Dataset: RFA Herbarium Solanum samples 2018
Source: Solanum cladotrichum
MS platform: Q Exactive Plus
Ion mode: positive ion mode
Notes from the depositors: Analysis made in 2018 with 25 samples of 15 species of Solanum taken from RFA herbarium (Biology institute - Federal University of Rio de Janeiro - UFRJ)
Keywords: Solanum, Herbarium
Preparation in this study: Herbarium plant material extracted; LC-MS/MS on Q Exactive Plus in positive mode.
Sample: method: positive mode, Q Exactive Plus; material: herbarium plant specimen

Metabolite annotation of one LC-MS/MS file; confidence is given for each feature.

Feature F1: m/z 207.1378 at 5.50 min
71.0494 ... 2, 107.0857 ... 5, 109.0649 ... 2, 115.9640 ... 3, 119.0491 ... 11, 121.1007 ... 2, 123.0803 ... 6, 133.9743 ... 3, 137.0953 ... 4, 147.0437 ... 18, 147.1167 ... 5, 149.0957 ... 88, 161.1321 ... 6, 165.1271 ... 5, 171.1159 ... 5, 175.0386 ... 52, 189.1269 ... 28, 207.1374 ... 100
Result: Composition C13H19O2+; not identified further. May be an in-source fragment.
Peaks: 107.0857 C8H11+ | 119.0491 C8H7O+ | 123.0803 C8H11O+ | 137.0953 C9H13O+ | 147.1167 C11H15+ | 149.0957 C10H13O+ | 161.1321 C12H17+ | 165.1271 C11H17O+ | 171.1159 C13H15+ | 189.1269 C13H17O+ | 207.1374 C13H19O2+ precursor

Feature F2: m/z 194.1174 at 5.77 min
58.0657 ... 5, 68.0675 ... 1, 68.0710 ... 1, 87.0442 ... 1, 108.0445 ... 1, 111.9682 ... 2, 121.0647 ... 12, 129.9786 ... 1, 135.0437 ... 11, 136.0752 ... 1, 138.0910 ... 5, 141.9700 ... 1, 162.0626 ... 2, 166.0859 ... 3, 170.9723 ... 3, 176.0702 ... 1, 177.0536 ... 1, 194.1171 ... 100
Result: Composition C11H16NO2+; not identified further.
Peaks: 58.0657 C3H8N+ | 87.0442 C4H7O2+ | 108.0445 C6H6NO+ | 121.0647 C8H9O+ | 135.0437 C8H7O2+ | 136.0752 C8H10NO+ | 138.0910 C8H12NO+ | 166.0859 C9H12NO2+ | 194.1171 C11H16NO2+ precursor

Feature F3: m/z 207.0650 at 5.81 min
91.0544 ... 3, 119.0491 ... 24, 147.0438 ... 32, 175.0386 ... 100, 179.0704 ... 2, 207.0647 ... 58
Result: Composition C11H11O4+; not identified further. Likely class: Cinnamic acids and derivatives.
Peaks: 119.0491 C8H7O+ | 147.0438 C9H7O2+ | 175.0386 C10H7O3+ | 207.0647 C11H11O4+ precursor

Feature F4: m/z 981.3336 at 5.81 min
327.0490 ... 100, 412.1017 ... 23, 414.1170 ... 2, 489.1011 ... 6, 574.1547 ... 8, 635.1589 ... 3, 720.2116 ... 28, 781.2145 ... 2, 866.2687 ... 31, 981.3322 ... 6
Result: Not annotated.

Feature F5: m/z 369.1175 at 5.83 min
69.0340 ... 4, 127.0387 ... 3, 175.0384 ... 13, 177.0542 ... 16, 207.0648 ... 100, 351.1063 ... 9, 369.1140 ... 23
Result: Composition C17H21O9+; not identified further. Likely class: Cinnamic acids and derivatives.
Peaks: 175.0384 C10H7O3+ | 177.0542 C10H9O3+ | 207.0648 C11H11O4+ | 351.1063 C17H19O8+ | 369.1140 C17H21O9+ precursor
